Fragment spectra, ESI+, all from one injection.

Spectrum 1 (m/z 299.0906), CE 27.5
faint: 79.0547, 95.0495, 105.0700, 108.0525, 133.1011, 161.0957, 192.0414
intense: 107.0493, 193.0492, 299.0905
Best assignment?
Likely formula C17H14O5 ([M+H]+, ion C17H15O5+). Likely class: Benzopyrans. Confidence 1.00.
Peaks:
  299.0905 C17H15O5+ precursor
  193.0492 C10H9O4+
  107.0493 C7H7O+

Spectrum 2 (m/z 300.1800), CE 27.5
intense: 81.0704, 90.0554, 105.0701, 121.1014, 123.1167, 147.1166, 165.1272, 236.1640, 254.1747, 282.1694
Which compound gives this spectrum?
Ion formula C15H26NO5+; adduct and structure open. Confidence 1.00.
Peaks:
  282.1694 C15H24NO4+ (H2O lost)
  254.1747 C14H24NO3+ (CH2O2 lost)
  236.1640 C14H22NO2+ (CH2O2 + H2O lost)
  165.1272 C11H17O+
  147.1166 C11H15+
  123.1167 C9H15+
  121.1014 C9H13+
  105.0701 C8H9+
  90.0554 C3H8NO2+
  81.0704 C6H9+

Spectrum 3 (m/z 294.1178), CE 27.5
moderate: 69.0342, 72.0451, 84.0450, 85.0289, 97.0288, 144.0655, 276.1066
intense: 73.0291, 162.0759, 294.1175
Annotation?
Ion formula C11H20NO8+; adduct and structure open. Confidence 0.99.
Peaks:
  294.1175 C11H20NO8+ precursor
  162.0759 C6H12NO4+
  144.0655 C6H10NO3+
  97.0288 C5H5O2+
  85.0289 C4H5O2+
  84.0450 C4H6NO+
  73.0291 C3H5O2+
  72.0451 C3H6NO+
  69.0342 C4H5O+
Possible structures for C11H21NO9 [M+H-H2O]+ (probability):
  NC1C(OC2C(CO)OC(O)C2O)OC(CO)C(O)C1O (13%)
  NC1C(O)OC(COC2OCC(O)C(O)C2O)C(O)C1O (in silico) (11%)
  NC1C(OC2OCC(O)C(O)C2O)OC(CO)C(O)C1O (8%)
  not listed (68%)

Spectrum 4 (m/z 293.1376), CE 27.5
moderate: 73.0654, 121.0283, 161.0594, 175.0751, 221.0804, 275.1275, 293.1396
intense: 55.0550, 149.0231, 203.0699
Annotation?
Ion formula C16H21O5+; adduct and structure open. Likely class: Benzene and substituted derivatives. Confidence 1.00.
Peaks:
  293.1396 C16H21O5+ precursor
  275.1275 C16H19O4+ (H2O lost)
  221.0804 C12H13O4+ (C4H8O lost)
  203.0699 C12H11O3+ (C4H10O2 lost)
  175.0751 C11H11O2+
  161.0594 C10H9O2+
  149.0231 C8H5O3+
  121.0283 C7H5O2+
  73.0654 C4H9O+
  55.0550 C4H7+

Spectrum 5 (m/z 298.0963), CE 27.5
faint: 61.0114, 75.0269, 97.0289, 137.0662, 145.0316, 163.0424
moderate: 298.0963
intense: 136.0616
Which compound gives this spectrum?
Level 2: 5'-methylthioadenosine | C11H15N5O3S | [M+H]+ | CSCC1OC(n2cnc3c(N)ncnc32)C(O)C1O. Class: 5-deoxyribonucleosides.
Peaks:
  298.0963 C11H16N5O3S+ precursor
  163.0424 C6H11O3S+
  145.0316 C6H9O2S+
  136.0616 C5H6N5+ protonated adenine
  97.0289 C5H5O2+
  75.0269 C3H7S+
  61.0114 C2H5S+

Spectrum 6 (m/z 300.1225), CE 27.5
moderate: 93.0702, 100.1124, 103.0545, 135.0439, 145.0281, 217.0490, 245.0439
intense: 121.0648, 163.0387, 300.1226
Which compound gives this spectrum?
[M+H]+ of C17H17NO4. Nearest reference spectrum n-trans-caffeoyltyramine, O=C(C=Cc1ccc(O)c(O)c1)NCCc1ccc(O)cc1; the fit is partial, so an isomer is as likely. Compound class: Phenylpropanoids and polyketides > Cinnamic acids and derivatives.
Peaks:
  300.1226 C17H18NO4+ precursor
  163.0387 C9H7O3+
  145.0281 C9H5O2+
  135.0439 C8H7O2+
  121.0648 C8H9O+
  103.0545 C8H7+
  93.0702 C7H9+

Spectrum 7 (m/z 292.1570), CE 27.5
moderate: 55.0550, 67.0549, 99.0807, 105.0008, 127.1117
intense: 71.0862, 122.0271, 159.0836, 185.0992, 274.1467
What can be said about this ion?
Likely formula C13H25NO4S ([M+H]+, ion C13H26NO4S+). Likely class: Carboxylic acids and derivatives. Confidence 0.97.
Peaks:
  274.1467 C13H24NO3S+ (H2O lost)
  185.0992 C10H17OS+
  159.0836 C8H15OS+
  127.1117 C8H15O+
  122.0271 C3H8NO2S+
  105.0008 C3H5O2S+
  99.0807 C6H11O+
  71.0862 C5H11+
  67.0549 C5H7+
  55.0550 C4H7+

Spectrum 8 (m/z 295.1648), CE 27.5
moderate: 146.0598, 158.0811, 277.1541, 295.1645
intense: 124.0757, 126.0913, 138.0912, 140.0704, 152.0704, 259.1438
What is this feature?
Likely formula C15H22N2O4 ([M+H]+, ion C15H23N2O4+). Confidence 0.82.
Peaks:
  295.1645 C15H23N2O4+ precursor
  277.1541 C15H21N2O3+ (H2O lost)
  259.1438 C15H19N2O2+ (2 H2O lost)
  158.0811 C7H12NO3+
  152.0704 C8H10NO2+
  146.0598 C9H8NO+
  140.0704 C7H10NO2+
  138.0912 C8H12NO+
  126.0913 C7H12NO+
  124.0757 C7H10NO+

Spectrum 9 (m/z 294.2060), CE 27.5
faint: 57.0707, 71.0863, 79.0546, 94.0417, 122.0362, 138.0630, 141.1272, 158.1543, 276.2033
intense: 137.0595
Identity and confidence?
Ion formula C17H28NO3+; adduct and structure open. Likely class: Phenols. Confidence 1.00.
Peaks:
  137.0595 C8H9O2+

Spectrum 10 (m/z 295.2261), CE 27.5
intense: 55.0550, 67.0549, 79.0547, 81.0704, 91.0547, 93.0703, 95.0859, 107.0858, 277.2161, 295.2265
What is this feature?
Ion formula C18H31O3+; adduct and structure open. Confidence 1.00.
Peaks:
  295.2265 C18H31O3+ precursor
  277.2161 C18H29O2+ (H2O lost)
  107.0858 C8H11+
  95.0859 C7H11+
  93.0703 C7H9+
  91.0547 C7H7+
  81.0704 C6H9+
  79.0547 C6H7+
  67.0549 C5H7+
  55.0550 C4H7+

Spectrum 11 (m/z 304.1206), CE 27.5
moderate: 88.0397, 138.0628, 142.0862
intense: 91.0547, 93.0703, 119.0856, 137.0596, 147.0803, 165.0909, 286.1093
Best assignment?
Likely formula C13H21NO5S ([M+H]+, ion C13H22NO5S+). Confidence 0.92.
Peaks:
  165.0909 C10H13O2+
  147.0803 C10H11O+
  142.0862 C7H12NO2+
  137.0596 C8H9O2+
  119.0856 C9H11+
  93.0703 C7H9+
  91.0547 C7H7+
  88.0397 C3H6NO2+

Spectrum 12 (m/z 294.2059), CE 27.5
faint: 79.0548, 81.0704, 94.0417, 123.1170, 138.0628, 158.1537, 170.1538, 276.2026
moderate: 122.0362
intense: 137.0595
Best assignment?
Ion formula C17H28NO3+; adduct and structure open. Likely class: Phenols. Confidence 1.00.
Peaks:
  137.0595 C8H9O2+

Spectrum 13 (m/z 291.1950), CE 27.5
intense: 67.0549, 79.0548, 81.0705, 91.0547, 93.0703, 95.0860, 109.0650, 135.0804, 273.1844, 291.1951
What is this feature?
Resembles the [M+H-H2O]+ spectrum of FA 18:3;O2 (m/z 293.2111); the precursor differs by -H2. That gives C18H27O3+. Treat the relationship as a lead only.
Peaks:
  291.1951 C18H27O3+ precursor
  273.1844 C18H25O2+ (H2O lost)
  135.0804 C9H11O+
  109.0650 C7H9O+
  95.0860 C7H11+
  93.0703 C7H9+
  91.0547 C7H7+
  81.0705 C6H9+
  79.0548 C6H7+
  67.0549 C5H7+

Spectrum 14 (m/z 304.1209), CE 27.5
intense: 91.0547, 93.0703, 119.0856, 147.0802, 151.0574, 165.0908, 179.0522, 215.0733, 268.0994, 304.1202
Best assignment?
Likely formula C13H21NO5S ([M+H]+, ion C13H22NO5S+). Confidence 0.93.
Peaks:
  304.1202 C13H22NO5S+ precursor
  215.0733 C10H15O3S+ (C3H7NO2 lost)
  179.0522 C10H11OS+
  165.0908 C10H13O2+
  151.0574 C9H11S+
  147.0802 C10H11O+
  119.0856 C9H11+
  93.0703 C7H9+
  91.0547 C7H7+

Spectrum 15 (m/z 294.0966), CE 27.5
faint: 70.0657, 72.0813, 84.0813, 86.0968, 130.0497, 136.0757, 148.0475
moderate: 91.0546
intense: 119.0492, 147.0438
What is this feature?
Ion formula C14H16NO6+; adduct and structure open. Likely class: Cinnamic acids and derivatives. Confidence 1.00.
Peaks:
  147.0438 C9H7O2+
  119.0492 C8H7O+
  91.0546 C7H7+

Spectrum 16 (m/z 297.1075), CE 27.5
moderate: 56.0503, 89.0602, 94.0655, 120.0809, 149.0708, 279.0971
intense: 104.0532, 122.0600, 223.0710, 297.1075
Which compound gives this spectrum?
Likely formula C13H16N2O6 ([M+H]+, ion C13H17N2O6+). Confidence 0.82.
Peaks:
  297.1075 C13H17N2O6+ precursor
  279.0971 C13H15N2O5+ (H2O lost)
  223.0710 C10H11N2O4+ (C3H6O2 lost)
  149.0708 C8H9N2O+
  122.0600 C7H8NO+
  120.0809 C8H10N+
  94.0655 C6H8N+
  89.0602 C4H9O2+
  56.0503 C3H6N+

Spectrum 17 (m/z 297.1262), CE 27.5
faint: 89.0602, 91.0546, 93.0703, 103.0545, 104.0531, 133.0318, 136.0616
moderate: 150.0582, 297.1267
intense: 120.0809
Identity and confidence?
Neutral formula C14H20N2O3S ([M+H]+); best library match H-Phe-Met-OH, SMILES CSCCC(NC(=O)C(N)Cc1ccccc1)C(=O)O. Belongs to Carboxylic acids and derivatives.
Peaks:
  297.1267 C14H21N2O3S+ precursor
  150.0582 C5H12NO2S+
  133.0318 C5H9O2S+
  120.0809 C8H10N+ phenylalanine immonium
  104.0531 C4H10NS+
  103.0545 C8H7+

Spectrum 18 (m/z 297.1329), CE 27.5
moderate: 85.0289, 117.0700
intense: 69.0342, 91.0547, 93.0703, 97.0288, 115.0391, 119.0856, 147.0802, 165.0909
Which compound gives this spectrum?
Likely formula C15H20O6 ([M+H]+, ion C15H21O6+). Confidence 0.74.
Peaks:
  165.0909 C10H13O2+
  147.0802 C10H11O+
  119.0856 C9H11+
  117.0700 C9H9+
  115.0391 C5H7O3+
  97.0288 C5H5O2+
  93.0703 C7H9+
  91.0547 C7H7+
  85.0289 C4H5O2+
  69.0342 C4H5O+

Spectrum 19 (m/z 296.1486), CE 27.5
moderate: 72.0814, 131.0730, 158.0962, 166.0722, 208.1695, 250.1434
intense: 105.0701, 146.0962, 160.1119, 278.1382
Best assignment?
Likely formula C15H21NO5 ([M+H]+, ion C15H22NO5+). Likely class: Carboxylic acids and derivatives. Confidence 0.97.
Peaks:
  278.1382 C15H20NO4+ (H2O lost)
  250.1434 C14H20NO3+ (CH2O2 lost)
  208.1695 C13H22NO+ (C2O4 lost)
  160.1119 C11H14N+
  158.0962 C11H12N+
  146.0962 C10H12N+
  131.0730 C9H9N+•
  105.0701 C8H9+
  72.0814 C4H10N+
Possible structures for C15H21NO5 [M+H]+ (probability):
  COCC(=O)N(c1c(C)cccc1CO)C(C)C(=O)OC (49%)
  not listed (51%)

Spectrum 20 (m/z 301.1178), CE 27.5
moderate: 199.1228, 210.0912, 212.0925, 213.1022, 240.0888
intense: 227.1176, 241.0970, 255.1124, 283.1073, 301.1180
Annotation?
Likely formula C16H16N2O4 ([M+H]+, ion C16H17N2O4+). Confidence 0.90.
Peaks:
  301.1180 C16H17N2O4+ precursor
  283.1073 C16H15N2O3+ (H2O lost)
  255.1124 C15H15N2O2+ (CH2O2 lost)
  241.0970 C14H13N2O2+ (C2H4O2 lost)
  240.0888 C14H12N2O2+•
  227.1176 C14H15N2O+ (C2H2O3 lost)
  213.1022 C13H13N2O+ (C3H4O3 lost)
  212.0925 C10H14NO4+ (C6H3N lost)
  210.0912 C14H12NO+ (C2H5NO3 lost)
  199.1228 C13H15N2+

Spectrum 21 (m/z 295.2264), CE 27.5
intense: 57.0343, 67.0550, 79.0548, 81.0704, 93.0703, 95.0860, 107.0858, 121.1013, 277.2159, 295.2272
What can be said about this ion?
Ion formula C18H31O3+; adduct and structure open. Confidence 1.00.
Peaks:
  295.2272 C18H31O3+ precursor
  277.2159 C18H29O2+ (H2O lost)
  121.1013 C9H13+
  107.0858 C8H11+
  95.0860 C7H11+
  93.0703 C7H9+
  81.0704 C6H9+
  79.0548 C6H7+
  67.0550 C5H7+
  57.0343 C3H5O+

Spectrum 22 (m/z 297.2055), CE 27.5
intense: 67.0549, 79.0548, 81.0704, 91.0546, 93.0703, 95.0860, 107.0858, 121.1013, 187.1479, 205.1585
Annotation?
Ion formula C17H29O4+; adduct and structure open. Confidence 0.99.
Peaks:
  205.1585 C14H21O+ (C3H8O3 lost)
  187.1479 C14H19+
  121.1013 C9H13+
  107.0858 C8H11+
  95.0860 C7H11+
  93.0703 C7H9+
  91.0546 C7H7+
  81.0704 C6H9+
  79.0548 C6H7+
  67.0549 C5H7+

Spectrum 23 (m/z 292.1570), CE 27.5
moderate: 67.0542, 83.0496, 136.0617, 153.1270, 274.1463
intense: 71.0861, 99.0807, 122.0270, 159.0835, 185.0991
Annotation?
Likely formula C13H25NO4S ([M+H]+, ion C13H26NO4S+). Likely class: Carboxylic acids and derivatives. Confidence 0.96.
Peaks:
  185.0991 C10H17OS+
  159.0835 C8H15OS+
  153.1270 C10H17O+
  122.0270 C3H8NO2S+
  99.0807 C6H11O+
  83.0496 C5H7O+
  71.0861 C5H11+
  67.0542 C5H7+

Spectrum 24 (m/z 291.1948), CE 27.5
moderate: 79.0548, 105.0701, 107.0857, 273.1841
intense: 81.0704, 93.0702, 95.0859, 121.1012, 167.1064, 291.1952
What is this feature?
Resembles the [M+H]+ spectrum of FA 18:4;O (m/z 293.2111); the precursor differs by -H2. So [M+H]+ of C18H26O3. Treat the relationship as a lead only.
Peaks:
  291.1952 C18H27O3+ precursor
  167.1064 C10H15O2+
  121.1012 C9H13+
  107.0857 C8H11+
  105.0701 C8H9+
  95.0859 C7H11+
  93.0702 C7H9+
  81.0704 C6H9+
  79.0548 C6H7+

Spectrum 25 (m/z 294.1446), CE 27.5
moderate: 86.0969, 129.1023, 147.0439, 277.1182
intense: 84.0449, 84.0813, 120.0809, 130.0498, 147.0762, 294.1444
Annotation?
[M+H]+ of C14H19N3O4. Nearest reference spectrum Phe-Gln, NC(=O)CCC(NC(=O)C(N)Cc1ccccc1)C(=O)O; the fit is partial, so an isomer is as likely. Compound class: Carboxylic acids and derivatives.
Peaks:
  294.1444 C14H20N3O4+ precursor
  277.1182 C14H17N2O4+ (NH3 lost)
  147.0762 C5H11N2O3+
  130.0498 C5H8NO3+
  129.1023 C6H13N2O+
  120.0809 C8H10N+
  86.0969 C5H12N+
  84.0813 C5H10N+
  84.0449 C4H6NO+

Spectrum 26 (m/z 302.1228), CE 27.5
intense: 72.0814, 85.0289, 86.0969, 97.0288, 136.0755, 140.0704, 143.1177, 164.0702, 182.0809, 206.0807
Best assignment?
Ion formula C13H20NO7+; adduct and structure open. Confidence 0.99.
Peaks:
  206.0807 C11H12NO3+ (C2H8O4 lost)
  182.0809 C9H12NO3+
  164.0702 C9H10NO2+
  140.0704 C7H10NO2+
  136.0755 C8H10NO+
  97.0288 C5H5O2+
  86.0969 C5H12N+
  85.0289 C4H5O2+
  72.0814 C4H10N+

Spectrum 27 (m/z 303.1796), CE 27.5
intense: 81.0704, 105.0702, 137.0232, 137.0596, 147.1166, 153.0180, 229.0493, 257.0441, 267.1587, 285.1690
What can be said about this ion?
Likely formula C15H26O6 ([M+H]+, ion C15H27O6+). Confidence 0.89.
Peaks:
  285.1690 C15H25O5+ (H2O lost)
  267.1587 C15H23O4+ (2 H2O lost)
  153.0180 C7H5O4+
  147.1166 C11H15+
  137.0596 C8H9O2+
  137.0232 C7H5O3+
  105.0702 C8H9+
  81.0704 C6H9+

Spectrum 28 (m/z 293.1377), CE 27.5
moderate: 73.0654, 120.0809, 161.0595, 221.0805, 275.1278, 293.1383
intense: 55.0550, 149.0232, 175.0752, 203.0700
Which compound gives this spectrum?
Ion formula C16H21O5+; adduct and structure open. Confidence 1.00.
Peaks:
  293.1383 C16H21O5+ precursor
  275.1278 C16H19O4+ (H2O lost)
  221.0805 C12H13O4+ (C4H8O lost)
  203.0700 C12H11O3+ (C4H10O2 lost)
  175.0752 C11H11O2+
  161.0595 C10H9O2+
  149.0232 C8H5O3+
  73.0654 C4H9O+
  55.0550 C4H7+

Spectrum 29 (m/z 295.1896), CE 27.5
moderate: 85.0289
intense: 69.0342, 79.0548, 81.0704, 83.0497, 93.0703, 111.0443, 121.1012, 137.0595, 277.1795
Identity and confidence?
Ion formula C17H27O4+; adduct and structure open. Confidence 0.98.
Peaks:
  277.1795 C17H25O3+ (H2O lost)
  137.0595 C8H9O2+
  121.1012 C9H13+
  111.0443 C6H7O2+
  93.0703 C7H9+
  85.0289 C4H5O2+
  83.0497 C5H7O+
  81.0704 C6H9+
  79.0548 C6H7+
  69.0342 C4H5O+

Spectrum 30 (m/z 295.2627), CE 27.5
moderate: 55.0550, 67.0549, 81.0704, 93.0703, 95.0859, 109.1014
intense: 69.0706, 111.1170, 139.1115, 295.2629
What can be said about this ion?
Ion formula C19H35O2+; adduct and structure open. Confidence 1.00.
Peaks:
  295.2629 C19H35O2+ precursor
  139.1115 C9H15O+
  111.1170 C8H15+
  109.1014 C8H13+
  95.0859 C7H11+
  93.0703 C7H9+
  81.0704 C6H9+
  69.0706 C5H9+
  67.0549 C5H7+
  55.0550 C4H7+

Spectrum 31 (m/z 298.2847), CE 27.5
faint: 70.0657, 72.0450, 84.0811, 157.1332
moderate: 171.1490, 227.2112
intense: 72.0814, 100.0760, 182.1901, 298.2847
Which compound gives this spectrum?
Best ion formula, uncertain: C17H36N3O+. Confidence 0.64.
Peaks:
  298.2847 C17H36N3O+ precursor
  227.2112 C13H27N2O+ (C4H9N lost)
  182.1901 C12H24N+
  171.1490 C9H19N2O+
  100.0760 C5H10NO+
  72.0814 C4H10N+
  72.0450 C3H6NO+

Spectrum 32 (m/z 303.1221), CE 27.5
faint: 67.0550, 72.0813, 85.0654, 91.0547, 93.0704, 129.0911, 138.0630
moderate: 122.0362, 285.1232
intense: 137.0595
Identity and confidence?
Likely formula C17H18O5 ([M+H]+, ion C17H19O5+). Confidence 0.73.
Peaks:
  137.0595 C8H9O2+

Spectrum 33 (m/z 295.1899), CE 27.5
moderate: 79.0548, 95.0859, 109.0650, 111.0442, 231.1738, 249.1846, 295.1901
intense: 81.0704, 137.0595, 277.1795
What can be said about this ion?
Likely formula C17H26O4 ([M+H]+, ion C17H27O4+). Confidence 0.83.
Peaks:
  295.1901 C17H27O4+ precursor
  277.1795 C17H25O3+ (H2O lost)
  249.1846 C16H25O2+ (CH2O2 lost)
  231.1738 C16H23O+ (CH2O2 + H2O lost)
  137.0595 C8H9O2+
  111.0442 C6H7O2+
  109.0650 C7H9O+
  95.0859 C7H11+
  81.0704 C6H9+
  79.0548 C6H7+

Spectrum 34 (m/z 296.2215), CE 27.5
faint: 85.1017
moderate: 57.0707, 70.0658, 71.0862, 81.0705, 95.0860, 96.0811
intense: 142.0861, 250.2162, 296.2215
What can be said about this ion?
Likely formula C17H29NO3 ([M+H]+, ion C17H30NO3+). Likely class: Carboxylic acids and derivatives. Confidence 0.75.
Peaks:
  296.2215 C17H30NO3+ precursor
  250.2162 C16H28NO+ (CH2O2 lost)
  142.0861 C7H12NO2+
  96.0811 C6H10N+
  95.0860 C7H11+
  85.1017 C6H13+
  81.0705 C6H9+
  71.0862 C5H11+
  70.0658 C4H8N+
  57.0707 C4H9+

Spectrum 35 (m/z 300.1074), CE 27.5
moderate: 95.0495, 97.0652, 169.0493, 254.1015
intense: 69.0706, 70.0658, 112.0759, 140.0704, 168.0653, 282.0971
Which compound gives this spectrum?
Ion formula C13H18NO7+; adduct and structure open. Confidence 0.99.
Peaks:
  282.0971 C13H16NO6+ (H2O lost)
  169.0493 C8H9O4+
  168.0653 C8H10NO3+
  140.0704 C7H10NO2+
  112.0759 C6H10NO+
  97.0652 C6H9O+
  95.0495 C6H7O+
  70.0658 C4H8N+
  69.0706 C5H9+

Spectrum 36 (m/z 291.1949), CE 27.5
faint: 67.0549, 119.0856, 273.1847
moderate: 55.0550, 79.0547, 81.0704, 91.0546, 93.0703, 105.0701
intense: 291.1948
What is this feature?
Ion formula C18H27O3+; adduct and structure open. Confidence 1.00.
Peaks:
  291.1948 C18H27O3+ precursor
  273.1847 C18H25O2+ (H2O lost)
  119.0856 C9H11+
  105.0701 C8H9+
  93.0703 C7H9+
  91.0546 C7H7+
  81.0704 C6H9+
  79.0547 C6H7+
  67.0549 C5H7+
  55.0550 C4H7+

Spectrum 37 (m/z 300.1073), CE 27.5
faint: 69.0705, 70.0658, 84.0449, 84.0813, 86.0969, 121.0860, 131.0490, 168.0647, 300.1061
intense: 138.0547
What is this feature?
Ion formula C13H18NO7+; adduct and structure open. Confidence 1.00.
Peaks:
  300.1061 C13H18NO7+ precursor
  138.0547 C7H8NO2+
  70.0658 C4H8N+

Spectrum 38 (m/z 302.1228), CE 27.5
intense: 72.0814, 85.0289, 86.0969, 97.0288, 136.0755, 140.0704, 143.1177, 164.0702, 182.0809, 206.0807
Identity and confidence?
Ion formula C13H20NO7+; adduct and structure open. Confidence 0.99.
Peaks:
  206.0807 C11H12NO3+ (C2H8O4 lost)
  182.0809 C9H12NO3+
  164.0702 C9H10NO2+
  140.0704 C7H10NO2+
  136.0755 C8H10NO+
  97.0288 C5H5O2+
  86.0969 C5H12N+
  85.0289 C4H5O2+
  72.0814 C4H10N+

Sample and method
Species named by the depositors: Pithecellobium dulce
Mass spectrometer: Q Exactive
Dataset: Reference metabolome of Pithecellobium dulce, several tissues, redundant spectra removed
